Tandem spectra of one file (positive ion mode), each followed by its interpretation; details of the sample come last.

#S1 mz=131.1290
m/z 60.0558 intensity 31, m/z 72.0807 intensity 100 annotation C4H10N+ loss of CH5N3, m/z 85.0476 intensity 2, m/z 97.0758 intensity 7, m/z 114.1025 intensity 22 annotation C5H12N3+ loss of NH3
m/z 131.1291 intensity 8 annotation C5H15N4+ (precursor)
Assignment: Composition C5H15N4+; not identified further. RT 15 s.

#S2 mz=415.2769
m/z 70.0651 intensity 28 annotation C4H8N+, m/z 83.0603 intensity 2 annotation C4H7N2+, m/z 84.0443 intensity 10 annotation C4H6NO+, m/z 86.0963 intensity 49 annotation C5H12N+, m/z 98.0600 intensity 4 annotation C5H8NO+
m/z 101.0709 intensity 4 annotation C4H9N2O+, m/z 112.0867 intensity 7 annotation C5H10N3+, m/z 112.8956 intensity 3, m/z 115.0864 intensity 11 annotation C5H11N2O+, m/z 131.1178 intensity 14 annotation C6H15N2O+
m/z 157.1082 intensity 4 annotation C6H13N4O+, m/z 174.1347 intensity 3 annotation C6H16N5O+, m/z 181.0969 intensity 4 annotation C9H13N2O2+, m/z 209.0916 intensity 5 annotation C10H13N2O3+, m/z 242.1491 intensity 4 annotation C11H20N3O3+ loss of C6H15N5O
m/z 250.1300 intensity 2, m/z 251.1134 intensity 5, m/z 267.1561 intensity 3 annotation C11H19N6O2+ loss of C6H16N2O2, m/z 268.1402 intensity 4 annotation C11H18N5O3+ loss of C6H17N3O, m/z 285.1675 intensity 2 annotation C11H21N6O3+ loss of C6H14N2O
m/z 398.2503 intensity 4 annotation C17H32N7O4+ loss of NH3, m/z 415.2769 intensity 100 annotation C17H35N8O4+ (precursor)
Assignment: Likely formula C17H34N8O4 ([M+H]+, ion C17H35N8O4+). RT 17 s.
Candidates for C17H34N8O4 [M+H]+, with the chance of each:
CC(C)CC(N)C(=O)NC(CCC(N)=O)C(=O)NC(CCCNC(=N)N)C(N)=O (in silico) 13%
other 87%

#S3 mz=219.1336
m/z 55.0545 intensity 2, m/z 56.0497 intensity 3 annotation C3H6N+ loss of C6H13NO4, m/z 72.0808 intensity 19 annotation C4H10N+ loss of C5H9NO4, m/z 74.0600 intensity 12 annotation C3H8NO+ loss of C6H11NO3, m/z 84.0443 intensity 10 annotation C4H6NO+ loss of C5H13NO3
m/z 84.0807 intensity 4 annotation C5H10N+ loss of C4H9NO4, m/z 85.0283 intensity 5, m/z 86.0316 intensity 3, m/z 86.0963 intensity 100 annotation C5H12N+ loss of C4H7NO4, m/z 90.0549 intensity 4
m/z 113.0596 intensity 5, m/z 118.0860 intensity 3 annotation C5H12NO2+ loss of C4H7NO2, m/z 130.0498 intensity 6 annotation C5H8NO3+ loss of C4H11NO, m/z 148.0605 intensity 3, m/z 154.9415 intensity 4
m/z 172.9522 intensity 5, m/z 201.0882 intensity 2, m/z 201.1220 intensity 2, m/z 219.1328 intensity 7 annotation C9H19N2O4+ (precursor)
Assignment: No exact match. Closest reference: gamma-Glutamyl-2-aminobutyric acid, CCC(NC(=O)CCC(N)C(=O)O)C(=O)O ([M+H]+ 233.1132), shifted by -13.9793 (+H2 -O). That gives C9H18N2O4 ([M+H]+). Probably a carbonyl reduced to CH2; the site is not known. Treat the relationship as a lead only. RT 20 s.

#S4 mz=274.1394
m/z 60.0446 intensity 14 annotation C2H6NO+, m/z 70.0651 intensity 100 annotation C4H8N+, m/z 72.0808 intensity 5 annotation C4H10N+, m/z 121.0646 intensity 24 annotation C8H9O+ loss of C3H11N3O4, m/z 137.0458 intensity 3
m/z 138.0912 intensity 6 annotation C8H12NO+ loss of C3H8N2O4, m/z 157.0969 intensity 25 annotation C7H13N2O2+ loss of C4H7NO3, m/z 185.0919 intensity 20 annotation C8H13N2O3+ loss of C3H7NO2, m/z 187.1075 intensity 37 annotation C8H15N2O3+ loss of C3H5NO2, m/z 256.1289 intensity 3
m/z 274.1396 intensity 21 annotation C11H20N3O5+ (precursor)
Assignment: Likely formula C11H19N3O5 ([M+H]+, ion C11H20N3O5+). RT 22 s.
Candidates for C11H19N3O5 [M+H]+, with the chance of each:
Pro-Ser-Ala, CC(NC(=O)C(CO)NC(=O)C1CCCN1)C(=O)O 14%
other 86%

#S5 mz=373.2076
m/z 55.0545 intensity 2, m/z 60.0446 intensity 3, m/z 70.0651 intensity 100 annotation C4H8N+, m/z 72.0807 intensity 34 annotation C4H10N+, m/z 84.0807 intensity 7 annotation C5H10N+
m/z 86.0963 intensity 6 annotation C5H12N+, m/z 110.0711 intensity 10 annotation C5H8N3+, m/z 111.0745 intensity 5, m/z 129.1020 intensity 4, m/z 141.1019 intensity 3
m/z 157.0970 intensity 6 annotation C7H13N2O2+, m/z 159.1125 intensity 4 annotation C7H15N2O2+, m/z 169.0973 intensity 2, m/z 185.0922 intensity 3, m/z 187.1075 intensity 90 annotation C8H15N2O3+ loss of C8H14N2O3
m/z 274.1394 intensity 5 annotation C11H20N3O5+ loss of C5H9NO, m/z 355.2621 intensity 3, m/z 373.2053 intensity 2 annotation C16H29N4O6+ (precursor)
Assignment: Composition C16H29N4O6+; not identified further. RT 32 s.

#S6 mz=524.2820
m/z 70.0651 intensity 100 annotation C4H8N+, m/z 83.0602 intensity 4, m/z 84.0807 intensity 3, m/z 86.0963 intensity 17 annotation C5H12N+, m/z 95.0602 intensity 5 annotation C5H7N2+
m/z 110.0711 intensity 69 annotation C5H8N3+, m/z 120.0806 intensity 6 annotation C8H10N+, m/z 141.1021 intensity 43 annotation C7H13N2O+, m/z 152.0816 intensity 3, m/z 156.0766 intensity 65 annotation C6H10N3O2+
m/z 157.1332 intensity 3, m/z 166.0854 intensity 3, m/z 169.0969 intensity 35 annotation C8H13N2O2+, m/z 225.0979 intensity 15 annotation C9H13N4O3+, m/z 243.1085 intensity 30 annotation C9H15N4O4+
m/z 282.1806 intensity 5 annotation C14H24N3O3+, m/z 351.2010 intensity 4, m/z 356.1917 intensity 8 annotation C15H26N5O5+ loss of C8H12N2O2, m/z 369.2126 intensity 10 annotation C17H29N4O5+ loss of C6H9N3O2, m/z 387.2241 intensity 3
m/z 506.2720 intensity 5 annotation C23H36N7O6+ loss of H2O, m/z 524.2821 intensity 67 annotation C23H38N7O7+ (precursor)
Assignment: Likely formula C23H37N7O7 ([M+H]+, ion C23H38N7O7+). Likely class: Polypeptides. RT 35 s.
Candidates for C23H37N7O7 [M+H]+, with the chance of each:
CC(C)CC(NC(=O)C(C)NC(=O)C1CCCN1)C(=O)NC(CO)C(=O)NC(Cc1cnc[nH]1)C(=O)O (in silico) 13%
other 87%

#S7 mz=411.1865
m/z 58.0653 intensity 3, m/z 60.0446 intensity 29 annotation C2H6NO+, m/z 72.0808 intensity 3, m/z 86.0600 intensity 4, m/z 87.0552 intensity 17 annotation C3H7N2O+
m/z 91.0541 intensity 3, m/z 115.0865 intensity 5 annotation C5H11N2O+, m/z 119.0490 intensity 6 annotation C8H7O+, m/z 123.0439 intensity 7 annotation C7H7O2+, m/z 131.0814 intensity 100 annotation C5H11N2O2+
m/z 136.0756 intensity 48 annotation C8H10NO+, m/z 137.0791 intensity 4, m/z 147.0437 intensity 5 annotation C9H7O2+, m/z 157.0973 intensity 3, m/z 159.0762 intensity 74 annotation C6H11N2O3+
m/z 165.0545 intensity 24 annotation C9H9O3+, m/z 182.0810 intensity 51 annotation C9H12NO3+, m/z 185.0919 intensity 13 annotation C8H13N2O3+, m/z 207.1125 intensity 5 annotation C11H15N2O2+, m/z 230.1133 intensity 41 annotation C9H16N3O4+ loss of C9H11NO3
m/z 236.1467 intensity 3, m/z 253.1180 intensity 66 annotation C12H17N2O4+ loss of C6H10N2O3
Assignment: Likely formula C18H26N4O7 ([M+H]+, ion C18H27N4O7+). RT 45 s.
Candidates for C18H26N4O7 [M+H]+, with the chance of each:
CC(NC(=O)C(N)CO)C(=O)NC(C)C(=O)NC(Cc1ccc(O)cc1)C(=O)O (in silico) 19%
other 81%

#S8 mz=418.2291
m/z 55.0181 intensity 4 annotation C3H3O+, m/z 60.0446 intensity 93 annotation C2H6NO+, m/z 70.0286 intensity 3, m/z 70.0651 intensity 5 annotation C4H8N+, m/z 72.0808 intensity 4 annotation C4H10N+
m/z 83.0602 intensity 3, m/z 84.0443 intensity 18 annotation C4H6NO+, m/z 86.0963 intensity 50 annotation C5H12N+, m/z 90.0550 intensity 3, m/z 101.0707 intensity 3
m/z 105.0657 intensity 84 annotation C3H9N2O2+, m/z 126.0548 intensity 7 annotation C6H8NO2+, m/z 132.1017 intensity 10 annotation C6H14NO2+, m/z 164.0340 intensity 10 annotation C8H6NO3+, m/z 181.0605 intensity 22 annotation C8H9N2O3+
m/z 188.1029 intensity 4 annotation C7H14N3O3+, m/z 197.1281 intensity 4, m/z 199.0712 intensity 8 annotation C8H11N2O4+, m/z 203.1387 intensity 18 annotation C9H19N2O3+, m/z 216.0975 intensity 100 annotation C8H14N3O4+
m/z 329.1812 intensity 22 annotation C14H25N4O5+ loss of C3H7NO2, m/z 418.2297 intensity 4 annotation C17H32N5O7+ (precursor)
Assignment: Likely formula C17H31N5O7 ([M+H]+, ion C17H32N5O7+). RT 47 s.
Candidates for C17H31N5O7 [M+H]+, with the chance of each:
CC(C)CC(NC(=O)C(CCC(N)=O)NC(=O)C(N)CO)C(=O)NC(C)C(=O)O (in silico) 15%
other 85%

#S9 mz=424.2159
m/z 70.0650 intensity 4 annotation C4H8N+, m/z 84.0443 intensity 8 annotation C4H6NO+, m/z 84.0807 intensity 3 annotation C5H10N+, m/z 86.0963 intensity 6 annotation C5H12N+, m/z 120.0806 intensity 18 annotation C8H10N+
m/z 123.0527 intensity 8 annotation C4H8N2NaO+, m/z 130.0497 intensity 4 annotation C5H8NO3+, m/z 136.0758 intensity 3 annotation C8H10NO+, m/z 137.0791 intensity 2 annotation C4H10N4Na+, m/z 147.0763 intensity 3 annotation C5H11N2O3+
m/z 151.0471 intensity 2 annotation C5H8N2NaO2+, m/z 169.0579 intensity 4 annotation C5H10N2NaO3+, m/z 194.0900 intensity 3 annotation C7H13N3NaO2+, m/z 222.0845 intensity 6 annotation C8H13N3NaO3+, m/z 240.0952 intensity 36 annotation C8H15N3NaO4+ loss of C9H16N2O2
m/z 249.1232 intensity 4 annotation C13H17N2O3+ loss of C4H14N3NaO3, m/z 277.1186 intensity 4 annotation C14H17N2O4+ loss of C3H14N3NaO2, m/z 307.1736 intensity 13 annotation C13H24N4NaO3+ loss of C4H7NO3, m/z 335.1678 intensity 4 annotation C14H24N4NaO4+ loss of C3H7NO2, m/z 353.1790 intensity 23 annotation C14H26N4NaO5+ loss of C3H5NO
m/z 406.2060 intensity 5 annotation C17H29N5NaO5+ loss of H2O, m/z 424.2158 intensity 100 annotation C17H31N5NaO6+ (precursor)
Assignment: Likely formula C17H31N5O6 ([M+Na]+, ion C17H31N5NaO6+). RT 56 s.
Candidates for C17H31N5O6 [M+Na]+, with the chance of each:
CCC(C)C(NC(=O)C(C)NC(=O)C(N)CCC(N)=O)C(=O)NC(C)C(=O)O (in silico) 14%
CC(C)CC(NC(=O)C(C)NC(=O)C(N)CCC(N)=O)C(=O)NC(C)C(=O)O (in silico) 5%
other 81%

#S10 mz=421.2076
m/z 70.0651 intensity 100 annotation C4H8N+, m/z 84.0443 intensity 3, m/z 84.0807 intensity 3, m/z 86.0963 intensity 3, m/z 115.0864 intensity 4 annotation C5H11N2O+
m/z 136.0755 intensity 7 annotation C8H10NO+, m/z 141.1020 intensity 32 annotation C7H13N2O+, m/z 143.0813 intensity 2, m/z 165.0543 intensity 4 annotation C9H9O3+, m/z 169.0968 intensity 32 annotation C8H13N2O2+
m/z 182.0809 intensity 10 annotation C9H12NO3+, m/z 240.1339 intensity 17 annotation C11H18N3O3+ loss of C9H11NO3, m/z 253.1178 intensity 8 annotation C12H17N2O4+ loss of C8H12N2O2, m/z 324.1543 intensity 2, m/z 421.2073 intensity 14 annotation C20H29N4O6+ (precursor)
Assignment: Likely formula C20H28N4O6 ([M+H]+, ion C20H29N4O6+). RT 56 s.
Candidates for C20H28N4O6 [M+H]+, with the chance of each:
CC(NC(=O)C(C)NC(=O)C1CCCN1)C(=O)NC(Cc1ccc(O)cc1)C(=O)O (in silico) 22%
other 78%

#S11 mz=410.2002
m/z 70.0651 intensity 6 annotation C4H8N+, m/z 72.0809 intensity 4 annotation C4H10N+, m/z 84.0442 intensity 4 annotation C4H6NO+, m/z 84.0807 intensity 7 annotation C5H10N+, m/z 86.0964 intensity 10 annotation C5H12N+
m/z 110.0710 intensity 2 annotation C5H8N3+, m/z 120.0806 intensity 11 annotation C8H10N+, m/z 123.0526 intensity 10 annotation C4H8N2NaO+, m/z 129.1018 intensity 3 annotation C6H13N2O+, m/z 136.0756 intensity 11 annotation C8H10NO+
m/z 151.0476 intensity 8 annotation C5H8N2NaO2+, m/z 152.0316 intensity 5 annotation C5H7NNaO3+, m/z 169.0578 intensity 10 annotation C5H10N2NaO3+, m/z 188.0708 intensity 4 annotation C11H10NO2+, m/z 189.0737 intensity 4
m/z 249.1597 intensity 4 annotation C14H21N2O2+ loss of C2H8N3NaO4, m/z 251.1107 intensity 1, m/z 279.1061 intensity 6 annotation C10H16N4NaO4+ loss of C6H13NO2, m/z 280.0899 intensity 15 annotation C10H15N3NaO5+ loss of C6H14N2O, m/z 297.1164 intensity 50 annotation C10H18N4NaO5+ loss of C6H11NO
m/z 339.1635 intensity 3 annotation C13H24N4NaO5+ loss of C3H5NO, m/z 410.2001 intensity 100 annotation C16H29N5NaO6+ (precursor)
Assignment: Likely formula C16H29N5O6 ([M+Na]+, ion C16H29N5NaO6+). RT 59 s.

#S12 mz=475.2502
m/z 60.0446 intensity 21 annotation C2H6NO+, m/z 70.0652 intensity 16 annotation C4H8N+, m/z 72.0807 intensity 37 annotation C4H10N+, m/z 83.0603 intensity 38 annotation C4H7N2+, m/z 84.0443 intensity 100 annotation C4H6NO+
m/z 84.0806 intensity 10 annotation C5H10N+, m/z 86.0964 intensity 44 annotation C5H12N+, m/z 101.0709 intensity 18 annotation C4H9N2O+, m/z 128.0818 intensity 32 annotation C5H10N3O+, m/z 129.0658 intensity 29 annotation C5H9N2O2+
m/z 129.1024 intensity 8 annotation C6H13N2O+, m/z 132.1019 intensity 15 annotation C6H14NO2+, m/z 146.0922 intensity 7 annotation C5H12N3O2+, m/z 201.1229 intensity 7 annotation C9H17N2O3+, m/z 211.1191 intensity 11 annotation C9H15N4O2+
m/z 219.1337 intensity 31 annotation C9H19N2O4+, m/z 239.1129 intensity 13, m/z 240.0974 intensity 17 annotation C10H14N3O4+, m/z 257.1231 intensity 13 annotation C9H21O8+, m/z 327.1287 intensity 19 annotation C13H19N4O6+ loss of C6H16N2O2
m/z 440.2147 intensity 9 annotation C19H30N5O7+ loss of H2O + NH3, m/z 457.2413 intensity 36 annotation C19H33N6O7+ loss of H2O
Assignment: Likely formula C19H34N6O8 ([M+H]+, ion C19H35N6O8+). RT 60 s.
Candidates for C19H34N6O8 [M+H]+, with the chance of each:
CC(C)CC(NC(=O)C(CO)NC(=O)C(CCC(N)=O)NC(=O)C(N)CCC(N)=O)C(=O)O (in silico) 11%
CCC(C)C(NC(=O)C(CO)NC(=O)C(CCC(N)=O)NC(=O)C(N)CCC(N)=O)C(=O)O (in silico) 6%
other 83%

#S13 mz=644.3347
m/z 83.0603 intensity 31 annotation C4H7N2+, m/z 84.0443 intensity 100 annotation C4H6NO+, m/z 86.0963 intensity 10 annotation C5H12N+, m/z 101.0709 intensity 25 annotation C4H9N2O+, m/z 128.0817 intensity 28 annotation C5H10N3O+
m/z 129.0657 intensity 38 annotation C5H9N2O2+, m/z 146.0920 intensity 7 annotation C5H12N3O2+, m/z 197.1284 intensity 6 annotation C10H17N2O2+, m/z 211.1187 intensity 12 annotation C9H15N4O2+, m/z 222.0871 intensity 6 annotation C10H12N3O3+
m/z 239.1136 intensity 17 annotation C10H15N4O3+, m/z 240.0976 intensity 26 annotation C10H14N3O4+, m/z 243.1336 intensity 6 annotation C11H19N2O4+, m/z 257.1245 intensity 10 annotation C10H17N4O4+, m/z 260.1592 intensity 7
m/z 368.1561 intensity 9 annotation C15H22N5O6+, m/z 370.2071 intensity 6, m/z 371.1909 intensity 7 annotation C15H31O10+, m/z 385.1826 intensity 9 annotation C15H25N6O6+, m/z 388.2189 intensity 6
m/z 496.2154 intensity 6 annotation C20H30N7O8+ loss of C6H16N2O2, m/z 626.3221 intensity 6
Assignment: Likely formula C26H45N9O10 ([M+H]+, ion C26H46N9O10+). Likely class: Carboxylic acids and derivatives. RT 76 s.
Candidates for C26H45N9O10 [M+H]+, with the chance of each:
CC(C)CC(NC(=O)C(CCC(N)=O)NC(=O)C(CCC(N)=O)NC(=O)C(CCC(N)=O)NC(=O)C(N)CCC(N)=O)C(=O)O (in silico) 19%
other 81%

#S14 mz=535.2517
m/z 70.0652 intensity 100 annotation C4H8N+, m/z 125.0709 intensity 22 annotation C6H9N2O+, m/z 136.0756 intensity 13 annotation C8H10NO+, m/z 141.1022 intensity 15 annotation C7H13N2O+, m/z 151.0860 intensity 12 annotation C8H11N2O+
m/z 165.0547 intensity 7 annotation C9H9O3+, m/z 169.0970 intensity 10 annotation C8H13N2O2+, m/z 178.0973 intensity 24 annotation C9H12N3O+, m/z 182.0806 intensity 12 annotation C9H12NO3+, m/z 195.0762 intensity 49 annotation C9H11N2O3+
m/z 212.1029 intensity 54 annotation C9H14N3O3+, m/z 222.1239 intensity 9 annotation C11H16N3O2+, m/z 224.1026 intensity 18 annotation C10H14N3O3+, m/z 249.0867 intensity 8 annotation C12H13N2O4+, m/z 250.1186 intensity 10 annotation C12H16N3O3+
m/z 265.1298 intensity 10 annotation C12H17N4O3+, m/z 266.1136 intensity 26 annotation C12H16N3O4+, m/z 283.1396 intensity 27 annotation C12H19N4O4+, m/z 337.1501 intensity 18 annotation C15H21N4O5+ loss of C9H14N2O3, m/z 354.1770 intensity 25 annotation C15H24N5O5+ loss of C9H11NO3
m/z 421.2080 intensity 6 annotation C20H29N4O6+ loss of C4H6N2O2, m/z 535.2499 intensity 6 annotation C24H35N6O8+ (precursor)
Assignment: Likely formula C24H34N6O8 ([M+H]+, ion C24H35N6O8+). Likely class: Polypeptides. RT 91 s.
Candidates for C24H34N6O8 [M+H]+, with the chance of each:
CC(NC(=O)C(C)NC(=O)C1CCCN1C(=O)C(N)CC(N)=O)C(=O)NC(Cc1ccc(O)cc1)C(=O)O (in silico) 23%
other 77%

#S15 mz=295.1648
m/z 69.0699 intensity 2, m/z 84.0443 intensity 4, m/z 86.0963 intensity 100 annotation C5H12N+, m/z 91.0541 intensity 11 annotation C7H7+, m/z 119.0490 intensity 10 annotation C8H7O+ loss of C7H16N2O3
m/z 120.0806 intensity 13 annotation C8H10N+ loss of C7H13NO4, m/z 121.0647 intensity 2, m/z 123.0439 intensity 2 annotation C7H7O2+ loss of C8H16N2O2, m/z 136.0756 intensity 62 annotation C8H10NO+ loss of C7H13NO3, m/z 165.0544 intensity 4 annotation C9H9O3+ loss of C6H14N2O
m/z 166.0860 intensity 5, m/z 182.0809 intensity 11 annotation C9H12NO3+ loss of C6H11NO, m/z 249.1592 intensity 3 annotation C14H21N2O2+ loss of CH2O2, m/z 295.1643 intensity 13 annotation C15H23N2O4+ (precursor)
Assignment: Level 3: C15H22N2O4 | [M+H]+ | Ile-Tyr or isomer | CCC(C)C(N)C(=O)NC(Cc1ccc(O)cc1)C(=O)O. RT 100 s.

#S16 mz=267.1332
m/z 56.0497 intensity 4 annotation C3H6N+, m/z 57.0701 intensity 8 annotation C4H9+, m/z 60.0446 intensity 5 annotation C2H6NO+, m/z 67.0543 intensity 9 annotation C5H7+, m/z 69.0699 intensity 5 annotation C5H9+ loss of C8H10N2O4
m/z 70.0651 intensity 18 annotation C4H8N+ loss of C9H11NO4, m/z 74.0600 intensity 5 annotation C3H8NO+ loss of C10H11NO3, m/z 81.0698 intensity 8 annotation C6H9+ loss of C7H10N2O4, m/z 84.0809 intensity 6 annotation C5H10N+ loss of C8H9NO4, m/z 86.0962 intensity 7 annotation C5H12N+ loss of C8H7NO4
m/z 91.0542 intensity 5 annotation C7H7+ loss of C6H12N2O4, m/z 93.0698 intensity 5 annotation C7H9+ loss of C6H10N2O4, m/z 95.0492 intensity 5 annotation C6H7O+ loss of C7H12N2O3, m/z 95.0856 intensity 6 annotation C7H11+ loss of C6H8N2O4, m/z 98.0602 intensity 5 annotation C5H8NO+ loss of C8H11NO3
m/z 103.0540 intensity 6 annotation C8H7+ loss of C5H12N2O4, m/z 113.0598 intensity 6 annotation C6H9O2+ loss of C7H10N2O2, m/z 120.0807 intensity 100 annotation C8H10N+ loss of C5H9NO4, m/z 136.0758 intensity 5 annotation C8H10NO+ loss of C5H9NO3, m/z 155.0813 intensity 28 annotation C7H11N2O2+ loss of C6H8O2
m/z 196.0965 intensity 4 annotation C10H14NO3+ loss of C3H5NO, m/z 267.1343 intensity 18 annotation C13H19N2O4+ (precursor)
Assignment: Best ion formula, uncertain: C13H19N2O4+. RT 102 s.

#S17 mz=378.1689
m/z 55.0545 intensity 8 annotation C4H7+, m/z 56.0497 intensity 7 annotation C3H6N+, m/z 70.0652 intensity 3, m/z 72.0808 intensity 100 annotation C4H10N+, m/z 84.0443 intensity 20 annotation C4H6NO+
m/z 84.0807 intensity 8 annotation C5H10N+, m/z 86.0965 intensity 4, m/z 102.0549 intensity 16 annotation C4H8NO2+, m/z 104.0528 intensity 6 annotation C4H10NS+, m/z 120.0808 intensity 3
m/z 129.1023 intensity 4, m/z 133.0318 intensity 6 annotation C5H9O2S+, m/z 136.0756 intensity 4, m/z 150.0583 intensity 15 annotation C5H12NO2S+, m/z 167.0813 intensity 10 annotation C8H11N2O2+
m/z 201.1232 intensity 31 annotation C9H17N2O3+ loss of C6H11NO3S, m/z 213.0865 intensity 7 annotation C9H13N2O4+ loss of C6H15NO2S, m/z 229.1181 intensity 43 annotation C10H17N2O4+ loss of C5H11NO2S, m/z 261.0901 intensity 11 annotation C10H17N2O4S+ loss of C5H11NO2, m/z 279.1010 intensity 5 annotation C10H19N2O5S+ loss of C5H9NO
m/z 378.1687 intensity 3 annotation C15H28N3O6S+ (precursor)
Assignment: Likely formula C15H27N3O6S ([M+H]+, ion C15H28N3O6S+). RT 106 s.
Candidates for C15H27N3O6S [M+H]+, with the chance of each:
Val-Glu-Met, CSCCC(NC(=O)C(CCC(=O)O)NC(=O)C(N)C(C)C)C(=O)O 50%
other 50%

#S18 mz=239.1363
m/z 55.0544 intensity 14 annotation C4H7+ loss of C6H13N2NaO3, m/z 57.0701 intensity 29 annotation C4H9+ loss of C6H11N2NaO3, m/z 61.0109 intensity 11, m/z 67.0543 intensity 25 annotation C5H7+ loss of C5H13N2NaO3, m/z 69.0699 intensity 17 annotation C5H9+ loss of C5H11N2NaO3
m/z 70.0652 intensity 35 annotation C4H8N+ loss of C6H12NNaO3, m/z 71.0856 intensity 15 annotation C5H11+ loss of C5H9N2NaO3, m/z 79.0541 intensity 9 annotation C6H7+ loss of C4H13N2NaO3, m/z 81.0698 intensity 30 annotation C6H9+ loss of C4H11N2NaO3, m/z 83.0855 intensity 13 annotation C6H11+ loss of C4H9N2NaO3
m/z 84.0805 intensity 17 annotation C5H10N+ loss of C5H10NNaO3, m/z 85.1011 intensity 12 annotation C6H13+ loss of C4H7N2NaO3, m/z 86.0964 intensity 26 annotation C5H12N+ loss of C5H8NNaO3, m/z 89.0596 intensity 84 annotation C4H9O2+ loss of C6H11N2NaO, m/z 93.0699 intensity 5 annotation C7H9+ loss of C3H11N2NaO3
m/z 95.0853 intensity 28 annotation C7H11+ loss of C3H9N2NaO3, m/z 105.0334 intensity 8 annotation C7H5O+ loss of C3H15N2NaO2, m/z 105.0700 intensity 5 annotation C8H9+ loss of C2H11N2NaO3, m/z 109.1013 intensity 12 annotation C8H13+ loss of C2H7N2NaO3, m/z 129.1022 intensity 11 annotation C6H13N2O+ loss of C4H7NaO2
m/z 133.0860 intensity 37 annotation C6H13O3+ loss of C4H7N2Na, m/z 239.1364 intensity 100 annotation C10H20N2NaO3+ (precursor)
Assignment: Composition C10H20N2NaO3+; not identified further. This ion alone may not settle the call. RT 112 s.

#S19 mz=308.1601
m/z 84.0443 intensity 2, m/z 86.0964 intensity 2, m/z 103.0543 intensity 3, m/z 115.0865 intensity 63 annotation C5H11N2O+ loss of C10H11NO3, m/z 120.0807 intensity 100 annotation C8H10N+ loss of C7H12N2O4
m/z 131.0491 intensity 3, m/z 143.0814 intensity 42 annotation C6H11N2O2+ loss of C9H11NO2, m/z 166.0861 intensity 79 annotation C9H12NO2+ loss of C6H10N2O2, m/z 237.1232 intensity 14 annotation C12H17N2O3+ loss of C3H5NO, m/z 308.1588 intensity 2 annotation C15H22N3O4+ (precursor)
Assignment: Likely formula C15H21N3O4 ([M+H]+, ion C15H22N3O4+). RT 115 s.

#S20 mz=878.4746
m/z 70.0287 intensity 3, m/z 70.0650 intensity 100 annotation C4H8N+, m/z 84.0442 intensity 9 annotation C4H6NO+, m/z 86.0962 intensity 14 annotation C5H12N+, m/z 87.0551 intensity 7 annotation C3H7N2O+
m/z 98.0234 intensity 3, m/z 101.0708 intensity 3, m/z 115.0499 intensity 3, m/z 120.0805 intensity 48 annotation C8H10N+, m/z 132.0764 intensity 7 annotation C4H10N3O2+
m/z 217.0974 intensity 3, m/z 217.1330 intensity 25 annotation C13H17N2O+, m/z 226.0818 intensity 3, m/z 233.1642 intensity 3, m/z 242.1493 intensity 4
m/z 243.1083 intensity 4, m/z 245.1279 intensity 10 annotation C14H17N2O2+, m/z 359.1704 intensity 8, m/z 374.2024 intensity 4, m/z 487.2283 intensity 6
m/z 601.2966 intensity 3, m/z 618.3224 intensity 34 annotation C29H44N7O8+
Assignment: Likely formula C44H63N9O10 ([M+H]+, ion C44H64N9O10+). RT 146 s.

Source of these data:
Organism or sample type: Mus musculus
Mass spectrometer: Q Exactive
This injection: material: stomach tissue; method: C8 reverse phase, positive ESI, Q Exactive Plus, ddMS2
Data set: Mice GIMap Stomach Positive
